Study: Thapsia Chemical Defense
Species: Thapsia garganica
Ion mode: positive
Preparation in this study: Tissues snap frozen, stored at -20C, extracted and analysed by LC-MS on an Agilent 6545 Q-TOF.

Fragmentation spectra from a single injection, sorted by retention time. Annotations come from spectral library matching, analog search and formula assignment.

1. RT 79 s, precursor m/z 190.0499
43.054 -> I=2.0
63.023 -> I=6.9 C5H3+
89.038 -> I=100.0 C7H5+
89.084 -> I=3.0
90.039 -> I=4.9
116.049 -> I=71.5 C8H6N+
116.091 -> I=2.4
116.104 -> I=2.4
117.033 -> I=2.6
128.063 -> I=2.5
144.044 -> I=30.5 C9H6NO+
ID: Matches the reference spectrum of Kynurenic acid. Formula C10H7NO3, ion [M+H]+, structure O=C(O)c1cc(=O)c2ccccc2[nH]1. Belongs to Quinolines and derivatives.

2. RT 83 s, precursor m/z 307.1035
41.038 -> I=4.3 C3H5+
43.017 -> I=37.4 C2H3O+
45.034 -> I=6.1 C2H5O+
57.070 -> I=5.3 C4H9+
69.034 -> I=12.6 C4H5O+
71.049 -> I=9.4 C4H7O+
81.033 -> I=6.7 C5H5O+
85.028 -> I=100.0 C4H5O2+
97.029 -> I=17.6 C5H5O2+
99.044 -> I=45.3 C5H7O2+
103.038 -> I=99.5 C4H7O3+
109.028 -> I=19.5 C6H5O2+
127.039 -> I=85.8 C6H7O3+
145.049 -> I=11.5 C6H9O4+
158.061 -> I=5.3
250.036 -> I=4.9
261.131 -> I=4.4
290.211 -> I=9.0
ID: Ion formula C12H19O9+; adduct and structure open. (p = 1.00).
Structure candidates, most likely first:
- CC(O)(CC(=O)O)CC(=O)OCC1OC(O)C(O)C(O)C1O as [M+H-H2O]+ 30%
- OCC1=CC(O)C(O)C(OC2C(CO)OC(O)C(O)C2O)O1 as [M+H-H2O]+ 4%
- CC(=O)OCC1OC(OC2COC(=O)C2)C(O)C(O)C1O as [M+H]+ (in silico) 4%
- none of these 62%

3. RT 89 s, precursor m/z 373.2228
41.037 -> I=15.6 C3H5+
43.017 -> I=14.8 C2H3O+
57.069 -> I=16.6 C4H9+
67.053 -> I=12.5 C5H7+
69.034 -> I=25.0 C4H5O+
81.070 -> I=26.1 C6H9+
82.065 -> I=8.2
83.083 -> I=9.8
91.053 -> I=11.9 C7H7+
93.069 -> I=17.5 C7H9+
95.086 -> I=17.8 C7H11+
107.085 -> I=22.4 C8H11+
109.101 -> I=100.0 C8H13+
119.085 -> I=27.4 C9H11+
123.114 -> I=15.4
133.101 -> I=20.2 C10H13+
135.117 -> I=70.8 C10H15+
149.132 -> I=10.7 C11H17+
ID: Ion C19H33O7+, likely [M+H]+ of C19H32O7; structure open. (p = 0.92).
Structure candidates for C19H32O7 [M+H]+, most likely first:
- CC1=CC(=O)CC(C)(C)C1CCC(C)OC1OC(CO)C(O)C(O)C1O 9%
- Megastigm-5-en-4-one 9-glucoside, CC1=C(CCC(C)OC2OC(CO)C(O)C(O)C2O)C(C)(C)CCC1=O 3%
- none of these 88%

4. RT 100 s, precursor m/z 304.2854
41.025 -> I=2.9
41.038 -> I=9.7 C3H5+
42.033 -> I=3.7
43.054 -> I=55.7 C3H7+
44.049 -> I=6.5 C2H6N+
45.033 -> I=22.8 C2H5O+
56.049 -> I=45.6 C3H6N+
57.069 -> I=35.8 C4H9+
58.065 -> I=16.0 C3H8N+
60.044 -> I=5.3 C2H6NO+
67.053 -> I=3.6
71.085 -> I=6.4 C5H11+
74.060 -> I=24.3 C3H8NO+
85.100 -> I=3.2
88.075 -> I=100.0 C4H10NO+
88.123 -> I=2.9
118.085 -> I=7.7 C5H12NO2+
144.080 -> I=2.9
ID: Ion formula C17H38NO3+; adduct and structure open. Class: Organonitrogen compounds. (p = 0.98).
Structure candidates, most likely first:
- dodecyl-bis(2-hydroxyethyl)-(hydroxymethyl)azanium, CCCCCCCCCCCC[N+](CO)(CCO)CCO as [M]+ 18%
- N,N-bis(2-hydroxyethyl)tridecan-1-amine oxide, CCCCCCCCCCCCC[N+]([O-])(CCO)CCO as [M+H]+ 5%
- CCCCCCCCCCCCO[N+](C)(CCO)CCO as [M]+ (in silico) 4%
- none of these 73%

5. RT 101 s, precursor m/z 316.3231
41.038 -> I=17.9 C3H5+
42.033 -> I=9.9 C2H4N+
43.054 -> I=100.0 C3H7+
44.049 -> I=19.8 C2H6N+
45.033 -> I=8.9 C2H5O+
55.054 -> I=2.4 C4H7+
56.049 -> I=12.3 C3H6N+
57.070 -> I=95.2 C4H9+
60.044 -> I=13.5 C2H6NO+
70.065 -> I=27.8 C4H8N+
71.085 -> I=16.5 C5H11+
74.060 -> I=26.5 C3H8NO+
85.100 -> I=2.5 C6H13+
88.075 -> I=95.7 C4H10NO+
106.087 -> I=13.0 C4H12NO2+
ID: Level 3: related to the [M+H]+ ion of 2,2'-(Tetradecylimino)diethanol, CCCCCCCCCCCCCCN(CCO)CCO, with +CH2 (+14.0157 Da). Likely C19H41NO2, observed as [M+H]+. Most simply one more CH2 (methylated form or homolog), position undetermined.

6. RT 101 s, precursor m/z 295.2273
43.054 -> I=94.0 C3H7+
55.017 -> I=34.6 C3H3O+
55.054 -> I=95.8 C4H7+
67.054 -> I=81.4 C5H7+
69.069 -> I=42.5 C5H9+
71.085 -> I=100.0 C5H11+
79.053 -> I=50.3 C6H7+
81.069 -> I=53.1 C6H9+
93.070 -> I=46.1 C7H9+
95.085 -> I=38.5 C7H11+
97.101 -> I=79.6 C7H13+
99.080 -> I=49.4 C6H11O+
107.085 -> I=80.7 C8H11+
109.101 -> I=41.4 C8H13+
125.096 -> I=69.4 C8H13O+
147.116 -> I=46.0 C11H15+
151.112 -> I=52.2 C10H15O+
161.131 -> I=33.8
ID: Ion formula C18H31O3+; adduct and structure open. (p = 1.00)

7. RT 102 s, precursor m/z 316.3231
41.038 -> I=13.2 C3H5+
42.033 -> I=8.6 C2H4N+
43.053 -> I=100.0 C3H7+
44.049 -> I=12.6 C2H6N+
45.033 -> I=6.6 C2H5O+
55.054 -> I=4.3 C4H7+
56.049 -> I=7.6 C3H6N+
57.069 -> I=94.2 C4H9+
60.044 -> I=5.8 C2H6NO+
70.065 -> I=43.2 C4H8N+
71.085 -> I=15.0 C5H11+
74.060 -> I=11.7 C3H8NO+
85.101 -> I=2.2
88.075 -> I=61.8 C4H10NO+
106.086 -> I=11.5 C4H12NO2+
ID: Ion C19H42NO2+, likely [M+H]+ of C19H41NO2; structure open. Class: Organonitrogen compounds. (p = 0.94).
Structure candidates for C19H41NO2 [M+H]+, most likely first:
- 2-[2-hydroxyethyl(pentadecyl)amino]ethanol, CCCCCCCCCCCCCCCN(CCO)CCO 44%
- 2-[2-hydroxyethyl(13-methyltetradecyl)amino]ethanol, CC(C)CCCCCCCCCCCCN(CCO)CCO 4%
- none of these 52%

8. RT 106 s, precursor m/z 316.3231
41.038 -> I=19.0 C3H5+
42.034 -> I=11.9 C2H4N+
43.054 -> I=100.0 C3H7+
44.049 -> I=21.0 C2H6N+
45.033 -> I=8.4 C2H5O+
55.054 -> I=3.2
57.070 -> I=83.0 C4H9+
58.065 -> I=2.4
70.065 -> I=70.5 C4H8N+
71.085 -> I=13.4 C5H11+
85.101 -> I=3.3
88.075 -> I=46.8 C4H10NO+
102.091 -> I=4.7 C5H12NO+
106.086 -> I=15.1 C4H12NO2+
ID: Ion C19H42NO2+, likely [M+H]+ of C19H41NO2; structure open. Class: Organonitrogen compounds. (p = 0.94).
Structure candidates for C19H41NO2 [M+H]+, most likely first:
- 2-[2-hydroxyethyl(pentadecyl)amino]ethanol, CCCCCCCCCCCCCCCN(CCO)CCO 44%
- 2-[2-hydroxyethyl(13-methyltetradecyl)amino]ethanol, CC(C)CCCCCCCCCCCCN(CCO)CCO 4%
- none of these 52%

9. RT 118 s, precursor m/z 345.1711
88.075 -> I=3.1
135.115 -> I=5.0 C10H15+
145.101 -> I=5.5 C11H13+
193.050 -> I=11.5 C10H9O4+
197.132 -> I=6.9 C15H17+
211.148 -> I=38.9 C16H19+
225.128 -> I=4.1 C16H17O+
231.102 -> I=3.0
239.143 -> I=41.2 C17H19O+
257.154 -> I=3.1
267.138 -> I=10.9 C18H19O2+
271.170 -> I=100.0 C18H23O2+
271.252 -> I=3.0
285.148 -> I=10.0 C18H21O3+
299.163 -> I=12.5 C19H23O3+
313.143 -> I=17.9 C19H21O4+
327.160 -> I=14.7 C20H23O4+
345.172 -> I=6.3 precursor
ID: Tentative composition C20H25O5+. (p = 0.76)

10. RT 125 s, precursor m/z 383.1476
137.060 -> I=2.6
159.078 -> I=2.0
161.060 -> I=3.3
199.075 -> I=2.2
214.024 -> I=15.1
215.031 -> I=29.6 C10H8NaO4+
231.026 -> I=2.1
291.102 -> I=3.7
339.157 -> I=3.6
351.121 -> I=100.0 C19H20NaO5+
351.213 -> I=3.7
352.124 -> I=3.9
ID: Ion C20H24NaO6+, likely [M+Na]+ of C20H24O6; structure open. (p = 0.96)

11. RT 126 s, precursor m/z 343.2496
57.033 -> I=49.7 C3H5O+
57.070 -> I=75.7 C4H9+
69.070 -> I=83.1 C5H9+
71.085 -> I=51.2 C5H11+
81.070 -> I=75.9 C6H9+
83.085 -> I=100.0 C6H11+
93.070 -> I=54.0 C7H9+
95.085 -> I=79.4 C7H11+
97.101 -> I=58.4 C7H13+
109.101 -> I=71.5 C8H13+
121.101 -> I=66.1 C9H13+
123.117 -> I=50.3 C9H15+
135.116 -> I=68.8 C10H15+
149.132 -> I=56.0 C11H17+
193.049 -> I=78.7
205.195 -> I=76.4
269.211 -> I=59.9 C16H29O3+
284.266 -> I=77.5
ID: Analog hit: MG 16:1 | [M+H-H2O]+ | delta +31.9898 | +O2. That gives C19H35O5+. Likely change: two more oxygens. The formula is firmer than the structure.

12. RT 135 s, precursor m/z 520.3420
60.080 -> I=2.8
86.096 -> I=7.4 C5H12N+
104.107 -> I=93.8 C5H14NO+
118.086 -> I=2.0
124.999 -> I=2.2
184.073 -> I=100.0 C5H15NO4P+
337.274 -> I=2.3
502.330 -> I=15.6 C26H49NO6P+
520.340 -> I=79.9 precursor
ID: lysophosphatidylcholine; LPC 18:2; C26H50NO7P; [M+H]+. Double-bond position and branching are not determined.

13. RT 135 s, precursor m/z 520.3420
45.033 -> I=2.1
60.081 -> I=15.5 C3H10N+
67.054 -> I=2.8
69.070 -> I=2.4
71.073 -> I=3.6
81.070 -> I=3.0
86.096 -> I=55.3 C5H12N+
95.085 -> I=2.1
104.107 -> I=91.1 C5H14NO+
125.000 -> I=20.3 C2H6O4P+
166.063 -> I=7.0 C5H13NO3P+
184.073 -> I=100.0 C5H15NO4P+
ID: Lipid: LPC 18:2 (C26H50NO7P, [M+H]+).

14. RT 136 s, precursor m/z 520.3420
60.080 -> I=15.6 C3H10N+
67.053 -> I=3.1
71.073 -> I=2.6
81.069 -> I=2.5
86.096 -> I=49.9 C5H12N+
95.085 -> I=2.1
104.106 -> I=93.5 C5H14NO+
125.000 -> I=23.5 C2H6O4P+
166.062 -> I=6.9 C5H13NO3P+
184.073 -> I=100.0 C5H15NO4P+
ID: lysophosphatidylcholine; LPC 18:2; C26H50NO7P; [M+H]+.

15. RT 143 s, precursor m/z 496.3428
57.070 -> I=4.8 C4H9+
60.080 -> I=17.9 C3H10N+
71.072 -> I=2.6
71.085 -> I=4.0 C5H11+
86.096 -> I=56.8 C5H12N+
98.984 -> I=2.8
104.106 -> I=89.9 C5H14NO+
125.000 -> I=26.4 C2H6O4P+
166.062 -> I=7.0 C5H13NO3P+
184.073 -> I=100.0 C5H15NO4P+
313.272 -> I=2.5
ID: lysophosphatidylcholine; LPC 16:0; C24H50NO7P; [M+H]+.

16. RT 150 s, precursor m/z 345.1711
197.132 -> I=8.5 C15H17+
199.148 -> I=8.3 C15H19+
211.148 -> I=10.3 C16H19+
221.132 -> I=4.6 C17H17+
239.143 -> I=21.1 C17H19O+
243.138 -> I=4.6 C16H19O2+
257.153 -> I=7.7 C17H21O2+
267.139 -> I=15.1 C18H19O2+
269.117 -> I=8.9 C17H17O3+
271.132 -> I=8.0 C17H19O3+
271.169 -> I=9.6 C18H23O2+
285.149 -> I=23.8 C18H21O3+
295.133 -> I=4.2 C19H19O3+
299.165 -> I=18.9 C19H23O3+
313.144 -> I=100.0 C19H21O4+
314.148 -> I=3.7
327.160 -> I=7.8 C20H23O4+
345.170 -> I=35.8 precursor
ID: Tentative composition C20H25O5+. (p = 0.80)

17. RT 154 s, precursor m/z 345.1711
197.132 -> I=9.8 C15H17+
199.147 -> I=4.8 C15H19+
211.147 -> I=8.7 C16H19+
225.126 -> I=8.2 C16H17O+
239.142 -> I=18.5 C17H19O+
253.122 -> I=13.2 C17H17O2+
257.154 -> I=7.3 C17H21O2+
267.138 -> I=17.7 C18H19O2+
269.117 -> I=5.1 C17H17O3+
271.132 -> I=8.1 C17H19O3+
271.169 -> I=11.3 C18H23O2+
281.154 -> I=5.6 C19H21O2+
285.148 -> I=26.2 C18H21O3+
299.165 -> I=14.7 C19H23O3+
313.144 -> I=100.0 C19H21O4+
314.147 -> I=3.9
327.159 -> I=8.4 C20H23O4+
345.169 -> I=34.9 precursor
ID: Tentative composition C20H25O5+. (p = 0.80)

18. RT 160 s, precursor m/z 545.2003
55.054 -> I=8.1 C4H7+
83.049 -> I=100.0 C5H7O+
83.094 -> I=3.4
193.083 -> I=96.3 C9H14NaO3+
193.153 -> I=3.0
209.078 -> I=53.0 C9H14NaO4+
255.084 -> I=14.1
291.122 -> I=28.0 C16H19O5+
329.099 -> I=2.0
429.152 -> I=53.4
445.147 -> I=23.4
545.198 -> I=21.5 precursor
ID: Ion C26H34NaO11+, likely [M+Na]+ of C26H34O11; structure open. Class: Benzodioxoles. (p = 0.98).
Structure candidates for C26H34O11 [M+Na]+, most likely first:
- CC=C(C)C(=O)OC(c1cc(OC)c2c(c1)OCO2)C(C)OC(=O)C(C)(O)C(C)OC(=O)C1(C)OC1C 43%
- COc1cc(C(OC(=O)C(C)(O)C(C)OC(=O)C=C(C)C)C(C)OC(=O)C2(C)OC2C)cc2c1OCO2 6%
- CC=C(C)C(=O)OC(C)C(C)(O)C(=O)OC(c1cc(OC)c2c(c1)OCO2)C(C)OC(=O)C1(C)OC1C 5%
- none of these 46%

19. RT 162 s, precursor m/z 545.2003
83.049 -> I=12.3 C5H7O+
104.111 -> I=0.6
193.083 -> I=2.2 C9H14NaO3+
209.079 -> I=12.5
233.116 -> I=0.5
255.084 -> I=4.2
291.123 -> I=14.3 C16H19O5+
337.123 -> I=0.5
429.152 -> I=1.2
445.147 -> I=5.1
545.200 -> I=100.0 precursor
ID: Ion C26H34NaO11+, likely [M+Na]+ of C26H34O11; structure open. Class: Benzodioxoles. (p = 0.97).
Structure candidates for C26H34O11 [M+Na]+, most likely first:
- CC=C(C)C(=O)OC(c1cc(OC)c2c(c1)OCO2)C(C)OC(=O)C(C)(O)C(C)OC(=O)C1(C)OC1C 43%
- COc1cc(C(OC(=O)C(C)(O)C(C)OC(=O)C=C(C)C)C(C)OC(=O)C2(C)OC2C)cc2c1OCO2 6%
- CC=C(C)C(=O)OC(C)C(C)(O)C(=O)OC(c1cc(OC)c2c(c1)OCO2)C(C)OC(=O)C1(C)OC1C 5%
- none of these 46%

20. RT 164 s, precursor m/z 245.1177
43.017 -> I=12.1
129.069 -> I=4.4 C10H9+
131.086 -> I=6.4 C10H11+
133.101 -> I=23.0
142.077 -> I=17.9
147.117 -> I=5.3 C11H15+
155.085 -> I=7.6 C12H11+
156.093 -> I=60.9
157.101 -> I=100.0 C12H13+
171.116 -> I=42.8 C13H15+
173.132 -> I=6.1
175.112 -> I=5.7 C12H15O+
181.101 -> I=43.2 C14H13+
189.127 -> I=6.6 C13H17O+
199.112 -> I=25.2 C14H15O+
217.123 -> I=11.0 C14H17O2+
227.106 -> I=57.8 C15H15O2+
245.117 -> I=59.7 precursor
ID: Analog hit: 3-hydroxy-3,5a,9-trimethyl-3a,4,5,9b-tetrahydrobenzo[g][1]benzofuran-2,8-dione | CC1=C2C3OC(=O)C(C)(O)C3CCC2(C)C=CC1=O | [M+H]+ | delta -18.0106 | -H2O. Ion formula C15H17O3+. The scaffold is a hypothesis.

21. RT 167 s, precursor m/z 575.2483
43.017 -> I=39.9 C2H3O+
43.054 -> I=21.1 C3H7+
83.050 -> I=26.3 C5H7O+
143.086 -> I=28.0 C11H11+
147.081 -> I=78.8 C10H11O+
161.096 -> I=74.1 C11H13O+
171.080 -> I=23.5 C12H11O+
185.095 -> I=22.9 C13H13O+
189.091 -> I=100.0 C12H13O2+
203.108 -> I=23.4 C13H15O2+
205.087 -> I=39.7 C12H13O3+
213.092 -> I=70.9
215.107 -> I=35.1 C14H15O2+
231.101 -> I=31.4 C14H15O3+
233.080 -> I=26.2 C13H13O4+
251.091 -> I=45.0 C13H15O5+
277.106 -> I=30.7
371.183 -> I=23.0
ID: Ion C28H40NaO11+, likely [M+Na]+ of C28H40O11; structure open. Another ion of the same compound would help confirm this. (p = 0.93)

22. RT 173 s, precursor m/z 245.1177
43.017 -> I=8.7 C2H3O+
85.029 -> I=8.3 C4H5O2+
131.084 -> I=7.0 C10H11+
133.101 -> I=39.5 C10H13+
141.070 -> I=5.1 C11H9+
142.078 -> I=14.0
145.101 -> I=11.9 C11H13+
156.093 -> I=23.9
157.101 -> I=100.0 C12H13+
171.116 -> I=58.5 C13H15+
173.132 -> I=8.0 C13H17+
175.112 -> I=15.5 C12H15O+
181.101 -> I=15.6 C14H13+
189.127 -> I=8.7 C13H17O+
199.111 -> I=24.5 C14H15O+
217.122 -> I=14.2 C14H17O2+
227.106 -> I=20.3 C15H15O2+
245.117 -> I=47.1 precursor
ID: Ion formula C15H17O3+; adduct and structure open. (p = 1.00)

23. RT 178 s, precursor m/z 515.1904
55.054 -> I=7.9 C4H7+
69.033 -> I=8.6 C4H5O+
83.049 -> I=57.7 C5H7O+
157.085 -> I=7.7 C8H13O3+
179.067 -> I=100.0 C8H12NaO3+
179.135 -> I=3.3
185.080 -> I=3.5
193.082 -> I=3.2
215.068 -> I=2.2
225.072 -> I=4.6 C9H14NaO5+
291.121 -> I=9.4
415.135 -> I=41.0
515.187 -> I=7.0 precursor
ID: Ion C25H32NaO10+, likely [M+Na]+ of C25H32O10; structure open. (p = 0.99)

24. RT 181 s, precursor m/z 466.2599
81.070 -> I=3.4 C6H9+
95.084 -> I=3.1 C7H11+
105.070 -> I=3.5 C8H9+
109.100 -> I=1.9
122.095 -> I=1.9
123.044 -> I=3.4 C7H7O2+
137.132 -> I=60.6 C10H17+
151.037 -> I=1.9
163.038 -> I=2.1
183.064 -> I=3.2 C9H11O4+
190.087 -> I=4.9 C11H12NO2+
195.064 -> I=2.7 C10H11O4+
270.112 -> I=7.2 C16H16NO3+
298.107 -> I=3.1 C17H16NO4+
330.134 -> I=60.9 C18H20NO5+
331.135 -> I=3.7
349.129 -> I=3.7
466.259 -> I=100.0 precursor
ID: Level 4: C28H35NO5 | [M+H]+.

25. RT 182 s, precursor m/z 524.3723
83.049 -> I=16.1 C5H7O+
86.096 -> I=7.9 C5H12N+
104.107 -> I=100.0 C5H14NO+
124.999 -> I=3.9
171.099 -> I=3.5
184.073 -> I=97.2 C5H15NO4P+
184.124 -> I=3.2
199.095 -> I=3.8
341.303 -> I=2.4
506.358 -> I=21.4 C26H53NO6P+
524.371 -> I=82.9 precursor
ID: lysophosphatidylcholine; LPC 18:0; C26H54NO7P; [M+H]+.

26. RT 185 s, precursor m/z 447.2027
43.018 -> I=31.6 C2H3O+
43.054 -> I=7.0 C3H7+
55.054 -> I=100.0 C4H7+
56.058 -> I=3.2
83.049 -> I=44.6 C5H7O+
128.062 -> I=6.0
129.069 -> I=3.2
142.077 -> I=3.4
143.085 -> I=17.7 C11H11+
147.080 -> I=13.5 C10H11O+
161.096 -> I=10.1 C11H13O+
171.080 -> I=7.9 C12H11O+
174.067 -> I=5.0
185.097 -> I=3.2
189.090 -> I=15.3 C12H13O2+
199.076 -> I=4.2 C13H11O2+
205.085 -> I=6.9 C12H13O3+
231.099 -> I=3.0
ID: Ion C24H31O8+, likely [M+H]+ of C24H30O8; structure open. (p = 0.94)

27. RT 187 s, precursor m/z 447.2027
43.017 -> I=27.7 C2H3O+
43.054 -> I=5.8 C3H7+
55.054 -> I=100.0 C4H7+
55.082 -> I=5.1
71.050 -> I=5.3 C4H7O+
83.049 -> I=34.5 C5H7O+
128.062 -> I=13.0
143.085 -> I=6.7 C11H11+
147.080 -> I=8.9 C10H11O+
161.096 -> I=6.1 C11H13O+
169.065 -> I=4.6 C12H9O+
171.080 -> I=5.4 C12H11O+
173.096 -> I=4.5 C12H13O+
174.068 -> I=4.2
188.082 -> I=3.4
189.092 -> I=8.0 C12H13O2+
205.085 -> I=3.0
231.102 -> I=4.6 C14H15O3+
ID: Ion C24H31O8+, likely [M+H]+ of C24H30O8; structure open. (p = 0.93)

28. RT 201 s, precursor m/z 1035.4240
55.054 -> I=2.2
83.049 -> I=36.7 C5H7O+
171.101 -> I=2.6
193.083 -> I=100.0 C9H14NaO3+
239.089 -> I=4.9 C10H16NaO5+
291.123 -> I=26.7 C16H19O5+
429.153 -> I=33.9
529.205 -> I=59.8
530.208 -> I=2.4
ID: Ion formula C52H68NaO20+; adduct and structure open. (p = 0.93)

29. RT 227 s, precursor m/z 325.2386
57.070 -> I=44.8 C4H9+
67.054 -> I=49.2 C5H7+
69.070 -> I=72.1 C5H9+
71.085 -> I=39.9 C5H11+
81.069 -> I=81.6 C6H9+
83.085 -> I=100.0 C6H11+
95.085 -> I=73.3 C7H11+
97.065 -> I=49.8 C6H9O+
97.101 -> I=38.2 C7H13+
109.101 -> I=71.4 C8H13+
121.101 -> I=57.1 C9H13+
123.117 -> I=45.4 C9H15+
125.096 -> I=35.3 C8H13O+
135.117 -> I=65.9 C10H15+
149.132 -> I=50.0 C11H17+
205.195 -> I=48.1
269.210 -> I=37.3
325.237 -> I=64.4 precursor
ID: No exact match. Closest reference: MG 16:1 ([M+H-H2O]+ 311.2581), shifted by +13.9793 (+O -H2). Ion formula C19H33O4+. Probably CH2 oxidized to a carbonyl; the site is not known. The link is tentative.
